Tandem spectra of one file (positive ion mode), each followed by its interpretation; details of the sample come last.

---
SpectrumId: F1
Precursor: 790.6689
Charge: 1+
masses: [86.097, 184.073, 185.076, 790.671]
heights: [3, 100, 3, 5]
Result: ether phosphatidylcholine; PC O-37:0; C45H92NO7P; [M+H]+. RT 13.9 min. CE 25.
Peak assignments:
  790.671 = precursor
  184.073 = C5H15NO4P+

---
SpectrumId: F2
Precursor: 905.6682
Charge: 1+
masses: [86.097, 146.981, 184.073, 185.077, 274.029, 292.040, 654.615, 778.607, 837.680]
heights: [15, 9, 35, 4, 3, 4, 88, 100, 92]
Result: No annotation. RT 13.9 min. CE 25.

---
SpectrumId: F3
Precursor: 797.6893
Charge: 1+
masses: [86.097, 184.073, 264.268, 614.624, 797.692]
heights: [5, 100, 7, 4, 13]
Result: Unknown. RT 13.9 min. CE 25.

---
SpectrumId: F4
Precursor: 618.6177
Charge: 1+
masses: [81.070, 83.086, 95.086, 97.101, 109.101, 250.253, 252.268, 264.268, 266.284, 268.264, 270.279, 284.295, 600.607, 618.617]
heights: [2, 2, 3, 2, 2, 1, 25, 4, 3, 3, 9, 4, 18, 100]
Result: Best ion formula, uncertain: C41H80NO2+. This ion alone may not settle the call. Estimated probability 0.80. RT 14.0 min. CE 25.
Peak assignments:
  618.617 = precursor
  600.607 = C41H78NO+
  284.295 = C18H38NO+
  270.279 = C17H36NO+
  268.264 = C17H34NO+
  266.284 = C18H36N+
  264.268 = C18H34N+
  252.268 = C17H34N+
  250.253 = C17H32N+
  109.101 = C8H13+
  97.101 = C7H13+
  95.086 = C7H11+
  83.086 = C6H11+
  81.070 = C6H9+

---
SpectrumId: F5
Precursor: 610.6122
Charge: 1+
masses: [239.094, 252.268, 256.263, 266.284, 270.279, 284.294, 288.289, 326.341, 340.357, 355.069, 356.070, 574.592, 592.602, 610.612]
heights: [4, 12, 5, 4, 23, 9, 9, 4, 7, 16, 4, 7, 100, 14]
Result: Ion C39H80NO3+, likely [M+H]+ of C39H79NO3; structure open. Class: Sphingolipids. Estimated probability 0.95. RT 14.0 min. CE 25.
Peak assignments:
  610.612 = precursor
  592.602 = C39H78NO2+
  574.592 = C39H76NO+
  340.357 = C22H46NO+
  326.341 = C21H44NO+
  288.289 = C17H38NO2+
  284.294 = C18H38NO+
  270.279 = C17H36NO+
  266.284 = C18H36N+
  256.263 = C16H34NO+
  252.268 = C17H34N+

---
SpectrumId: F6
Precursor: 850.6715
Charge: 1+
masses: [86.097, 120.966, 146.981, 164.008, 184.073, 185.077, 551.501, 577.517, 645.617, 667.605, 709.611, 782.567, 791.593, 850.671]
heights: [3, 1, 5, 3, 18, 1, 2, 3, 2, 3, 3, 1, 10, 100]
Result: No confident match or formula. RT 14.0 min. CE 25.

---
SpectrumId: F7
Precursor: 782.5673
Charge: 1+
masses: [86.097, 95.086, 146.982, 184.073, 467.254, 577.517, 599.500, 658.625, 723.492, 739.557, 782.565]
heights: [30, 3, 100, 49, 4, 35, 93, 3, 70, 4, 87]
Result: Lipid PC 34:1 (C42H82NO8P, [M+Na]+); chains and positions are not fixed. Estimated probability 0.96. RT 14.0 min. CE 25.
Peak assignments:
  782.565 = precursor
  599.500 = C37H68NaO4+
  577.517 = C35H70NaO4+
  146.982 = C2H5NaO4P+
  86.097 = C5H12N+

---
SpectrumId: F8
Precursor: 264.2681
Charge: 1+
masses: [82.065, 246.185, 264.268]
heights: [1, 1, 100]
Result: The ion is C18H34N+. May be an in-source fragment. Estimated probability 0.98. RT 14.0 min. CE 25.
Peak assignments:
  264.268 = precursor
  82.065 = C5H8N+

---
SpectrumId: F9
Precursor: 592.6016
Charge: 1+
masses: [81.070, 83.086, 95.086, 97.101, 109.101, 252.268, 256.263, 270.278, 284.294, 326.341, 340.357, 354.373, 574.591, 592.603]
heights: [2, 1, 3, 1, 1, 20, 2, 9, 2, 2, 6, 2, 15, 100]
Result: Ion C39H78NO2+, likely [M+H-H2O]+ of C39H79NO3; structure open. Estimated probability 0.97. RT 14.0 min. CE 25.
Peak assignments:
  592.603 = precursor
  574.591 = C39H76NO+
  354.373 = C23H48NO+
  340.357 = C22H46NO+
  326.341 = C21H44NO+
  270.278 = C17H36NO+
  252.268 = C17H34N+
  109.101 = C8H13+
  97.101 = C7H13+
  95.086 = C7H11+
  83.086 = C6H11+
  81.070 = C6H9+

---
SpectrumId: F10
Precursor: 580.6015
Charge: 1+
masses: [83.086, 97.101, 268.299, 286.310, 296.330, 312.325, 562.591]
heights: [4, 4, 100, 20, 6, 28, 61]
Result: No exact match. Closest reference: Cer 38:0;O2 ([M+H]+ 596.5976), shifted by -15.9949 (-O). Likely C38H77NO2, observed as [M+H]+. Likely change: one oxygen fewer (a deoxy form). Treat the relationship as a lead only. RT 14.0 min. CE 25.
Peak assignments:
  562.591 = C38H76NO+
  312.325 = C20H42NO+
  286.310 = C18H40NO+
  268.299 = C18H38N+
  97.101 = C7H13+

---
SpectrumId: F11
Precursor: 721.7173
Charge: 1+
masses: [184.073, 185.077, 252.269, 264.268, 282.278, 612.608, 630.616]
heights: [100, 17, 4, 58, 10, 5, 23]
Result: No confident match or formula. RT 14.0 min. CE 25.

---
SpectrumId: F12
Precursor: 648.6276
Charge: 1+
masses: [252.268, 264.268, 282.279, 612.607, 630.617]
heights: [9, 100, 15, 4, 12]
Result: Lipid: Cer 18:1;O2/24:1 (C42H81NO3, [M+H]+). Double-bond positions are not determined. RT 14.0 min. CE 25.
Peak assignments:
  630.617 = C42H80NO2+
  612.607 = C42H78NO+
  282.279 = C18H36NO+
  264.268 = C18H34N+
  252.268 = C17H34N+

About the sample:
Sample origin: Homo sapiens
Instrument: ABI Sciex 6600 TripleTOF
Study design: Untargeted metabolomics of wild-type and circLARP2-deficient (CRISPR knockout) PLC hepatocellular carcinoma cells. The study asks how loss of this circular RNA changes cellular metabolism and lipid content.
Material: Cultured cells
Genotype: circLARP2 knockout
Strain: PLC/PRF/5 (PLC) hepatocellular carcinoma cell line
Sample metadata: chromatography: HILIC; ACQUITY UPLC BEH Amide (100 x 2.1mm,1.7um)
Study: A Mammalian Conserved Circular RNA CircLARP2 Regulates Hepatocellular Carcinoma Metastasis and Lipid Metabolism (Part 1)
